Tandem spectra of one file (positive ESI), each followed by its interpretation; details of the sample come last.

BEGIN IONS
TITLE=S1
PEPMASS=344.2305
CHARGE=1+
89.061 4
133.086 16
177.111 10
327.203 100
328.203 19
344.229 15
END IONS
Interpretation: Best structure, with high confidence: heptaethylene glycol, OCCOCCOCCOCCOCCOCCOCCO (C14H30O8, [M+NH4]+). Class: Organooxygen compounds. It comes off at 2.2 min.
Assigned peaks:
  89.061: C4H9O2+
  133.086: C6H13O3+
  177.111: C8H17O4+
  327.203: C14H31O8+ loss of NH3
  344.229: precursor
Ranked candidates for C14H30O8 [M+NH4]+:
  heptaethylene glycol, OCCOCCOCCOCCOCCOCCOCCO, p=0.97
  other, p=0.03

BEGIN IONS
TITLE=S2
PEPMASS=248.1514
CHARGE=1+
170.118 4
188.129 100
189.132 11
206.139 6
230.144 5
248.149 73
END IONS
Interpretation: Likely formula C11H21NO5 ([M+H]+, ion C11H22NO5+). It comes off at 2.4 min.
Assigned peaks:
  170.118: C9H16NO2+ loss of C2H6O3
  188.129: C9H18NO3+ loss of C2H4O2
  206.139: C9H20NO4+ loss of C2H2O
  248.149: precursor
Ranked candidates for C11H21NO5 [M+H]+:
  3-[(2,4-dihydroxy-3,3-dimethylbutanoyl)amino]propyl acetate, CC(=O)OCCCNC(=O)C(O)C(C)(C)CO, p=0.16
  CC(=O)OCC(C)(C)C(O)C(=O)NCCCO (in silico), p=0.04
  other, p=0.80

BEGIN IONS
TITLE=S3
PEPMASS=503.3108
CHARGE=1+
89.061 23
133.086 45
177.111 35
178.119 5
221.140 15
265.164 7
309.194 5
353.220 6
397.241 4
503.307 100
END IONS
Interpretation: Best structure, with high confidence: undecaethylene glycol, OCCOCCOCCOCCOCCOCCOCCOCCOCCOCCOCCO (C22H46O12, [M+H]+). Class: Organooxygen compounds. It comes off at 2.8 min.
Assigned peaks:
  89.061: C4H9O2+
  133.086: C6H13O3+
  177.111: C8H17O4+
  221.140: C10H21O5+
  265.164: C12H25O6+
  309.194: C14H29O7+
  353.220: C16H33O8+
  397.241: C18H37O9+
  503.307: precursor
Ranked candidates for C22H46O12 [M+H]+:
  undecaethylene glycol, OCCOCCOCCOCCOCCOCCOCCOCCOCCOCCOCCO, p=0.91
  other, p=0.09

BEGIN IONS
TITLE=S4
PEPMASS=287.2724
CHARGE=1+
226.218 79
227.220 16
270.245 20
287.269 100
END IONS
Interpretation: Likely formula C16H34N2O2 ([M+H]+, ion C16H35N2O2+). It comes off at 4.5 min.
Assigned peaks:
  226.218: C14H28NO+ loss of C2H7NO
  270.245: C16H32NO2+ loss of NH3
  287.269: precursor
Ranked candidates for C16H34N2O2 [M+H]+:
  N-[2-(2-hydroxyethylamino)ethyl]dodecanamide, CCCCCCCCCCCC(=O)NCCNCCO, p=0.47
  N-(2-aminoethyl)-N-(2-hydroxyethyl)dodecanamide, CCCCCCCCCCCC(=O)N(CCN)CCO, p=0.05
  other, p=0.48

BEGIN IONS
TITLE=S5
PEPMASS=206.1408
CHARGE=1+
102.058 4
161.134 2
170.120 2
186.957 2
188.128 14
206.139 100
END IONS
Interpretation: Ion formula C9H20NO4+; adduct and structure open. It comes off at 5.2 min.
Assigned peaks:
  188.128: C9H18NO3+ loss of H2O
  206.139: precursor
Ranked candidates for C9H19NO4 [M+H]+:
  Dexpanthenol, CC(C)(CO)C(O)C(=O)NCCCO, p=0.07
  2-propylazepane-3,4,5,6-tetrol, CCCC1NCC(O)C(O)C(O)C1O, p=0.04
  other, p=0.89

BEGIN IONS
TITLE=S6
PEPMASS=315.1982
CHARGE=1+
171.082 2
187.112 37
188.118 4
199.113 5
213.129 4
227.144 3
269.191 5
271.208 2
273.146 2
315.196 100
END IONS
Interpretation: Tentative: 1,4a-dimethyl-9-oxo-7-propan-2-yl-3,4,10,10a-tetrahydro-2H-phenanthrene-1-carboxylic acid (C20H26O3, [M+H]+), CC(C)c1ccc2c(c1)C(=O)CC1C(C)(C(=O)O)CCCC21C, or a close isomer. Class: Lipids and lipid-like molecules / Prenol lipids. It comes off at 5.7 min.
Assigned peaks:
  171.082: C12H11O+
  187.112: C13H15O+
  199.113: C14H15O+
  213.129: C15H17O+
  227.144: C16H19O+ loss of C4H8O2
  269.191: C19H25O+ loss of CH2O2
  271.208: C19H27O+ loss of CO2
  273.146: C17H21O3+ loss of C3H6
  315.196: precursor

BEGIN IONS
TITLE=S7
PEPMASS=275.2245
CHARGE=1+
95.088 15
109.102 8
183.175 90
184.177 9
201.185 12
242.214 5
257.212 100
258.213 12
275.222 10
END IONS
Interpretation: [M+H]+ of MG 12:0, C15H30O4. It comes off at 5.8 min.
Assigned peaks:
  109.102: C8H13+
  183.175: C12H23O+ loss of C3H8O3
  201.185: C12H25O2+ loss of C3H6O2
  257.212: C15H29O3+ loss of H2O
  275.222: precursor

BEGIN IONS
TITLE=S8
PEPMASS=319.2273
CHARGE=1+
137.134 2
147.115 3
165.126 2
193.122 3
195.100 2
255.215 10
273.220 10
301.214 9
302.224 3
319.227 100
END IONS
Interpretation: Ion formula C20H31O3+; adduct and structure open. It comes off at 5.9 min.
Assigned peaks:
  137.134: C10H17+
  165.126: C11H17O+
  193.122: C12H17O2+
  195.100: C11H15O3+
  273.220: C19H29O+ loss of CH2O2
  301.214: C20H29O2+ loss of H2O
  319.227: precursor
Ranked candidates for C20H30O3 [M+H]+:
  Steviol, C=C1CC23CCC4C(C)(C(=O)O)CCCC4(C)C2CCC1(O)C3, p=0.17
  other, p=0.83

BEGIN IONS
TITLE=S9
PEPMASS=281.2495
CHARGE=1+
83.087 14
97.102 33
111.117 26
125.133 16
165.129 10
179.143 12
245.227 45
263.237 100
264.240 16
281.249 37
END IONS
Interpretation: Ion formula C18H33O2+; adduct and structure open. It comes off at 6.2 min.
Assigned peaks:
  83.087: C6H11+
  97.102: C7H13+
  111.117: C8H15+
  125.133: C9H17+
  165.129: C11H17O+
  179.143: C12H19O+
  245.227: C18H29+ loss of 2 H2O
  263.237: C18H31O+ loss of H2O
  281.249: precursor

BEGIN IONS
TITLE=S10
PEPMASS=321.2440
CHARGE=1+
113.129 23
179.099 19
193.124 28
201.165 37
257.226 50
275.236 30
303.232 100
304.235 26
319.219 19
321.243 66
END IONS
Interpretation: Ion formula C20H33O3+; adduct and structure open. It comes off at 6.3 min.
Assigned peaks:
  193.124: C12H17O2+
  201.165: C15H21+
  257.226: C19H29+ loss of CH2O2 + H2O
  275.236: C19H31O+ loss of CH2O2
  303.232: C20H31O2+ loss of H2O
  321.243: precursor

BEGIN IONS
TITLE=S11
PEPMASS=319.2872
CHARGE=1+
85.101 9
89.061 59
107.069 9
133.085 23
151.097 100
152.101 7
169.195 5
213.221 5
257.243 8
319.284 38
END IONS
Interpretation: Tentative: Triethylene Glycol Monododecyl Ether (C18H38O4, [M+H]+), CCCCCCCCCCCCOCCOCCOCCO, or a close isomer. Branching and double-bond position are not determined by this spectrum. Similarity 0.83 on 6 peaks. It comes off at 6.7 min.
Assigned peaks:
  85.101: C6H13+
  107.069: C4H11O3+
  151.097: C6H15O4+
  319.284: precursor

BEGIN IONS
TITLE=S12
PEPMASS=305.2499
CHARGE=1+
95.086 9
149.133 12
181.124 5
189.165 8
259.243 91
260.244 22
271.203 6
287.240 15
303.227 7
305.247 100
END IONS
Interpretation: Likely formula C20H32O2 ([M+H]+, ion C20H33O2+). It comes off at 7.4 min.
Assigned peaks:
  95.086: C7H11+
  149.133: C11H17+
  181.124: C11H17O2+
  189.165: C14H21+
  259.243: C19H31+ loss of CH2O2
  271.203: C19H27O+ loss of CH6O
  287.240: C20H31O+ loss of H2O
  305.247: precursor
Ranked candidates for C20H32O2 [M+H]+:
  8-Abietenic acid, CC(C)C1CCC2=C(CCC3C(C)(C(=O)O)CCCC23C)C1, p=0.23
  Dihydroisopimaric acid, CCC1(C)CCC2C(=CCC3C(C)(C(=O)O)CCCC23C)C1, p=0.07
  other, p=0.70

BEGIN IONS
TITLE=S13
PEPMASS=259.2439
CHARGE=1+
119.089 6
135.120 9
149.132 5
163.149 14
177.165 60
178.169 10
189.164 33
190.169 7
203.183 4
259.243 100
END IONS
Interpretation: Ion formula C19H31+; adduct and structure open. It comes off at 7.4 min.
Assigned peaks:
  149.132: C11H17+
  163.149: C12H19+ loss of C7H12
  177.165: C13H21+ loss of C6H10
  189.164: C14H21+ loss of C5H10
  259.243: precursor
Ranked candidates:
  5alpha-Androstan-3beta-ol, CC12CCCC1C1CCC3CC(O)CCC3(C)C1CC2 as [M+H-H2O]+, p=0.08
  CCCC=CC=C(C)C=CC1=C(C)CCCC1(C)C as [M+H]+, p=0.05
  other, p=0.87

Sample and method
Species: Homo sapiens
Mass spectrometer: maXis
Study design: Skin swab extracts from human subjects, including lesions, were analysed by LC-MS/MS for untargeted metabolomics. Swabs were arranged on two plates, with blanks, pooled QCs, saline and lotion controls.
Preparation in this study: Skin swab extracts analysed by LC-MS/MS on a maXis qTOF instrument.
Material: skin swab extract
Project: skin swabs
Tags: skin swabs, lesions
MassIVE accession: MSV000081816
